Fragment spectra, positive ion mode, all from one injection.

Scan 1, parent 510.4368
510.4387[7][precursor] 284.1794[7] 283.1757[97][C12H27O7+] 239.1492[8][C10H23O6+]
195.1229[7][C8H19O5+] 177.1124[32] 134.0894[4] 133.0861[100]
123.0806[4][C8H11O+] 123.0417[3]
Interpretation: Ion C27H60NO7+, likely [M+NH4]+ of C27H56O7; structure open. tR 8.1 min.
Structure candidates for C27H56O7 [M+NH4]+, most likely first: CCCCCCCCCCCCCCCOCCOCCOCCOCCOCCOCCO: 0.33 | CCCCCCCCCCCCCC(C)OCCOCCOCCOCCOCCOCCO (in silico): 0.06 | other: 0.61

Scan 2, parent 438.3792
267.1207[5] 240.1524[6] 239.1492[100][C10H23O6+] 223.0943[3]
209.0788[6] 195.1232[10][C8H19O5+] 193.0840[3] 177.1124[18]
151.0968[9][C6H15O4+] 137.0574[4] 134.0893[5] 133.0861[99]
123.1169[4] 123.0805[8][C8H11O+] 123.0418[7] 121.1011[3]
113.0598[3] 109.1012[5][C8H13+]
Interpretation: Ion C23H52NO6+, likely [M+NH4]+ of C23H48O6; structure open. Class: Organooxygen compounds. tR 8.1 min.
Structure candidates for C23H48O6 [M+NH4]+, most likely first: 2-[2-[2-[2-(2-tridecoxyethoxy)ethoxy]ethoxy]ethoxy]ethanol, CCCCCCCCCCCCCOCCOCCOCCOCCOCCO: 0.13 | CCCCCCCCCCCC(C)OCCOCCOCCOCCOCCO (in silico): 0.12 | other: 0.75

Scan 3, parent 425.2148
425.2150[100][precursor] 365.1941[7][C18H30NaO6+ (loss of C2H4O2)] 351.1780[17][C17H28NaO6+ (loss of C3H6O2)] 351.1410[6][C16H24NaO7+ (loss of C4H10O)]
337.1985[9][C17H30NaO5+ (loss of C3H4O3)] 307.1524[7][C15H24NaO5+] 295.1519[45][C14H24NaO5+] 294.1391[6]
293.1358[12][C14H22NaO5+] 279.1205[7][C13H20NaO5+] 267.1207[8][C12H20NaO5+] 255.1207[7][C11H20NaO5+]
253.1050[18][C11H18NaO5+] 251.1261[7][C12H20NaO4+] 238.1137[6] 237.1102[52][C11H18NaO4+]
236.0977[8] 235.1306[10][C12H20NaO3+] 223.0945[14][C10H16NaO4+] 221.1150[7][C11H18NaO3+]
209.0788[19][C9H14NaO4+] 207.0992[7][C10H16NaO3+] 197.0788[8][C8H14NaO4+] 195.0993[13][C9H16NaO3+]
193.0838[16][C9H14NaO3+] 181.0837[30][C8H14NaO3+] 179.1046[13][C9H16NaO2+] 179.0683[24][C8H12NaO3+]
177.0888[20][C9H14NaO2+] 165.0525[9][C7H10NaO3+] 164.0809[7] 163.0734[12][C8H12NaO2+]
151.0732[10][C7H12NaO2+] 137.0574[32][C6H10NaO2+] 123.0417[83][C5H8NaO2+] 121.0624[13][C6H10NaO+]
Interpretation: Ion C20H34NaO8+, likely [M+Na]+ of C20H34O8; structure open. tR 9.6 min.

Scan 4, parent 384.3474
339.3456[13] 338.3422[100][C22H44NO+ (loss of CH2O2)] 322.3194[6] 321.3156[42][C22H41O+ (loss of CH5NO2)]
304.3081[5] 303.3050[36][C22H39+ (loss of CH7NO3)] 255.1206[24] 240.2329[4][C15H30NO+]
212.2011[5][C13H26NO+] 197.0788[6] 191.1798[4] 183.0628[5]
181.0836[4] 177.1638[4][C13H21+] 170.1543[4] 163.1483[8][C12H19+]
156.1384[4][C9H18NO+] 153.1275[4] 149.1328[13][C11H17+] 142.1228[5][C8H16NO+]
139.1120[5][C9H15O+] 137.1326[4][C10H17+] 137.0575[11] 135.1169[13][C10H15+]
128.1071[7][C7H14NO+] 125.1326[4][C9H17+] 125.0963[5][C8H13O+] 123.1170[9][C9H15+]
123.0418[15] 121.1013[10][C9H13+] 121.0624[4] 114.0915[7][C6H12NO+]
111.1169[12][C8H15+] 111.0807[6][C7H11O+] 109.1013[14][C8H13+] 100.0758[6][C5H10NO+]
Interpretation: Ion C23H46NO3+, likely [M+H]+ of C23H45NO3; structure open. tR 8.5 min.

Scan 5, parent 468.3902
284.1794[4] 283.1757[71][C12H27O7+] 239.1493[8][C10H23O6+] 195.1230[9][C8H19O5+]
177.1125[33] 134.0894[3] 133.0861[100]
Interpretation: Ion C24H54NO7+, likely [M+NH4]+ of C24H50O7; structure open. Class: Organooxygen compounds. tR 7.8 min.
Structure candidates for C24H50O7 [M+NH4]+, most likely first: Hexaethylene glycol monododecyl ether, CCCCCCCCCCCCOCCOCCOCCOCCOCCOCCO: 0.30 | CCCCCCCCCCC(C)OCCOCCOCCOCCOCCOCCO (in silico): 0.07 | CC(C)CC(C)CC(CC(C)C)OCCOCCOCCOCCOCCOCCO: 0.07 | other: 0.56

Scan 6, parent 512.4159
328.2052[4] 327.2018[38][C14H31O8+] 283.1754[6][C12H27O7+] 239.1493[8][C10H23O6+]
221.1387[5][C10H21O5+] 177.1124[29][C8H17O4+] 134.0894[4] 133.0861[100][C6H13O3+]
Interpretation: Ion C26H58NO8+, likely [M+NH4]+ of C26H54O8; structure open. Class: Organooxygen compounds. tR 7.8 min.
Structure candidates for C26H54O8 [M+NH4]+, most likely first: Dodecylheptaglycol, CCCCCCCCCCCCOCCOCCOCCOCCOCCOCCOCCO: 0.38 | CCCCCCCCCCC(C)OCCOCCOCCOCCOCCOCCOCCO (in silico): 0.04 | CCCCCCCC(CCCC)OCCOCCOCCOCCOCCOCCOCCO: 0.04 | other: 0.54

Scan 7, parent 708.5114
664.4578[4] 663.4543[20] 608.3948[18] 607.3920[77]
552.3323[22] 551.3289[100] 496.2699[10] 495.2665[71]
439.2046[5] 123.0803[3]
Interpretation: Not annotated. tR 8.6 min.

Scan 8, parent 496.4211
284.1790[6] 283.1755[60][C12H27O7+] 239.1492[7][C10H23O6+] 195.1230[8][C8H19O5+]
177.1124[29] 134.0894[3] 133.0861[100] 123.0416[4]
Interpretation: Ion C26H58NO7+, likely [M+NH4]+ of C26H54O7; structure open. tR 8.3 min.
Structure candidates for C26H54O7 [M+NH4]+, most likely first: 3,6,9,12,15,18-Hexaoxadotriacontan-1-ol, CCCCCCCCCCCCCCOCCOCCOCCOCCOCCOCCO: 0.43 | CCCCCCCCCCCCC(C)OCCOCCOCCOCCOCCOCCO (in silico): 0.07 | other: 0.50

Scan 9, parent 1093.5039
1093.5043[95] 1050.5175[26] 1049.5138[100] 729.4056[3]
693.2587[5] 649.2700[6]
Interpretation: Unknown. tR 6.9 min.

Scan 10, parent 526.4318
328.2050[4] 327.2018[32][C14H31O8+] 283.1754[6][C12H27O7+] 239.1492[5][C10H23O6+]
221.1387[4] 177.1124[28] 134.0894[4] 133.0861[100]
Interpretation: Ion C27H60NO8+, likely [M+NH4]+ of C27H56O8; structure open. Class: Organooxygen compounds. tR 8.0 min.
Structure candidates for C27H56O8 [M+NH4]+, most likely first: CCCCCCCCCCCCCOCCOCCOCCOCCOCCOCCOCCO: 0.17 | CCCCCCCCCCCC(C)OCCOCCOCCOCCOCCOCCOCCO (in silico): 0.09 | other: 0.74

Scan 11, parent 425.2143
425.2145[93][precursor] 367.1732[12][C17H28NaO7+ (loss of C3H6O)] 365.1938[10][C18H30NaO6+ (loss of C2H4O2)] 351.1776[12][C17H28NaO6+ (loss of C3H6O2)]
311.1459[7][C14H24NaO6+] 307.1516[6][C15H24NaO5+] 295.1519[64][C14H24NaO5+] 293.1730[6][C15H26NaO4+]
293.1356[15][C14H22NaO5+] 277.1403[7][C14H22NaO4+] 267.1202[7][C12H20NaO5+] 255.1199[11][C11H20NaO5+]
253.1415[7][C12H22NaO4+] 253.1046[9][C11H18NaO5+] 251.1255[12][C12H20NaO4+] 237.1100[70][C11H18NaO4+]
235.1303[13][C12H20NaO3+] 235.0945[8][C11H16NaO4+] 223.0943[18][C10H16NaO4+] 219.1351[6][C12H20NaO2+]
209.0786[17][C9H14NaO4+] 207.0993[8][C10H16NaO3+] 197.0782[14][C8H14NaO4+] 195.0993[28][C9H16NaO3+]
193.0834[21][C9H14NaO3+] 181.0836[48][C8H14NaO3+] 179.1043[12][C9H16NaO2+] 179.0681[25][C8H12NaO3+]
177.0889[26][C9H14NaO2+] 165.0524[9][C7H10NaO3+] 163.0733[9][C8H12NaO2+] 153.0522[7][C6H10NaO3+]
151.0733[7][C7H12NaO2+] 137.0574[56][C6H10NaO2+] 123.0417[100][C5H8NaO2+] 121.0622[11][C6H10NaO+]
Interpretation: Ion C20H34NaO8+, likely [M+Na]+ of C20H34O8; structure open. tR 10.7 min.

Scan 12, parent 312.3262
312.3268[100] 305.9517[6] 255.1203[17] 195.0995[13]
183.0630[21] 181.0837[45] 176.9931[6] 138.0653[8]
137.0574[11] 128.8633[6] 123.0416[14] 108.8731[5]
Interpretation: Not annotated. tR 8.9 min.

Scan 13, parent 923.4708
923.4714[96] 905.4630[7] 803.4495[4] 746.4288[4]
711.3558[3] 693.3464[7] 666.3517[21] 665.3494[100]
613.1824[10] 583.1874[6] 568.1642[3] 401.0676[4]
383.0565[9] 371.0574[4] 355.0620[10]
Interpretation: Unassigned. tR 9.0 min.

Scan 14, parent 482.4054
284.1790[5] 283.1755[72][C12H27O7+] 239.1492[9][C10H23O6+] 195.1229[8][C8H19O5+]
177.1124[32] 134.0894[4] 133.0861[100]
Interpretation: Ion C25H56NO7+, likely [M+NH4]+ of C25H52O7; structure open. Class: Organooxygen compounds. tR 8.1 min.
Structure candidates for C25H52O7 [M+NH4]+, most likely first: CCCCCCCCCCCCCOCCOCCOCCOCCOCCOCCO: 0.24 | CCCCCCCCCCCC(C)OCCOCCOCCOCCOCCOCCO (in silico): 0.08 | other: 0.68

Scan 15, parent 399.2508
299.1622[21][C12H28O6P+] 296.2955[12] 243.0991[4] 209.0782[4]
200.0765[3] 199.0732[100][C6H16O5P+] 143.0106[17][C2H8O5P+] 137.0961[5][C9H13O+]
124.9998[6][C2H6O4P+] 123.0805[10][C8H11O+] 123.0414[6] 121.1012[4]
115.0753[4][C6H11O2+] 113.0597[6][C6H9O2+] 111.0443[4][C6H7O2+] 109.1012[7][C8H13+]
109.0650[4] 101.0962[14][C6H13O+] 101.0598[3]
Interpretation: C18H39O7P, seen as [M+H]+; assigned to Tri(butoxyethyl)phosphate, CCCCOCCOP(=O)(OCCOCCCC)OCCOCCCC. Class: Organic phosphoric acids and derivatives. tR 7.5 min.
Structure candidates for C18H39O7P [M+H]+, most likely first: Tri(butoxyethyl)phosphate, CCCCOCCOP(=O)(OCCOCCCC)OCCOCCCC: 0.90 | other: 0.10

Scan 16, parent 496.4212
496.4230[6][precursor] 356.3251[3] 355.3213[12] 284.1789[7]
283.1756[100][C12H27O7+] 239.1489[9][C10H23O6+] 221.1389[3] 195.1231[8][C8H19O5+]
177.1124[32] 134.0896[4] 133.0861[88] 123.0807[4][C8H11O+]
123.0418[6] 113.0598[4]
Interpretation: Ion C26H58NO7+, likely [M+NH4]+ of C26H54O7; structure open. Class: Organooxygen compounds. tR 7.8 min.
Structure candidates for C26H54O7 [M+NH4]+, most likely first: 3,6,9,12,15,18-Hexaoxadotriacontan-1-ol, CCCCCCCCCCCCCCOCCOCCOCCOCCOCCOCCO: 0.43 | CCCCCCCCCCCCC(C)OCCOCCOCCOCCOCCOCCO (in silico): 0.07 | other: 0.50

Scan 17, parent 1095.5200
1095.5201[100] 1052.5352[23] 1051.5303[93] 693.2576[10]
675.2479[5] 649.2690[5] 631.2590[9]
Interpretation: Not annotated. tR 7.1 min.

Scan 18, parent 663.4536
607.3919[16][C38H56O4P+ (loss of C4H8)] 552.3326[14] 551.3290[61][C34H48O4P+] 496.2698[16]
495.2664[100][C30H40O4P+] 439.2038[14][C26H32O4P+] 123.0804[4]
Interpretation: [M+H]+, C42H63O4P, CC(C)(C)c1ccc(OP(=O)(Oc2ccc(C(C)(C)C)cc2C(C)(C)C)Oc2ccc(C(C)(C)C)cc2C(C)(C)C)c(C(C)(C)C)c1, Tris(2,4-di-tert-butylphenyl)phosphate [level 2]. Belongs to Organic acids and derivatives > Organic phosphoric acids and derivatives. tR 8.6 min.

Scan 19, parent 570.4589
371.2282[20][C16H35O9+] 327.2019[3] 283.1755[4] 221.1386[4]
177.1124[28][C8H17O4+] 134.0893[3] 133.0861[100][C6H13O3+] 123.0806[3]
Interpretation: Ion C29H64NO9+, likely [M+NH4]+ of C29H60O9; structure open. tR 8.0 min.
Structure candidates for C29H60O9 [M+NH4]+, most likely first: CCCCCCCCCCCC(C)OCCOCCOCCOCCOCCOCCOCCOCCO: 0.27 | CCCCCCCCCCCCCOCCOCCOCCOCCOCCOCCOCCOCCO: 0.18 | other: 0.55

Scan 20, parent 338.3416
338.3421[100][precursor] 322.3186[7] 321.3156[57][C22H41O+ (loss of NH3)] 303.3050[64][C22H39+ (loss of H2O + NH3)]
268.2634[6][C17H34NO+ (loss of C5H10)] 247.2425[5] 240.2323[7][C15H30NO+ (loss of C7H14)] 233.2264[5]
226.2169[5][C14H28NO+] 209.0787[22] 205.1957[8] 191.1800[7]
184.1699[8][C11H22NO+] 177.1638[10][C13H21+] 167.1434[8][C11H19O+] 163.1483[20][C12H19+]
156.1385[8][C9H18NO+] 153.1276[8][C10H17O+] 151.1482[7][C11H19+] 149.1328[29][C11H17+]
142.1228[12][C8H16NO+] 139.1119[11][C9H15O+] 137.1325[8][C10H17+] 135.1170[33][C10H15+]
128.1072[13][C7H14NO+] 125.1327[10][C9H17+] 125.0963[12] 123.1169[18][C9H15+]
123.0419[6] 121.1013[24][C9H13+] 114.0915[19][C6H12NO+] 111.1170[28][C8H15+]
111.0806[16] 109.1014[31][C8H13+] 107.0857[11] 100.0758[13]
Interpretation: Tentative: FA 22:1 amide (C22H43NO, [M+H]+). Double-bond position and branching are not determined. (fatty acid amide). tR 8.5 min.

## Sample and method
Source: Mycobacterium sp. BK086
MS platform: Q Exactive
Extract: methanol-water (1:1)
Material: culture supernatant
Method: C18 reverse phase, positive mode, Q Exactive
Medium: R2A
Strain: Mycobacterium sp. BK086
Dataset: Populus trees 153 microbial isolates
Tags: Populus tree, Plant-microbiome
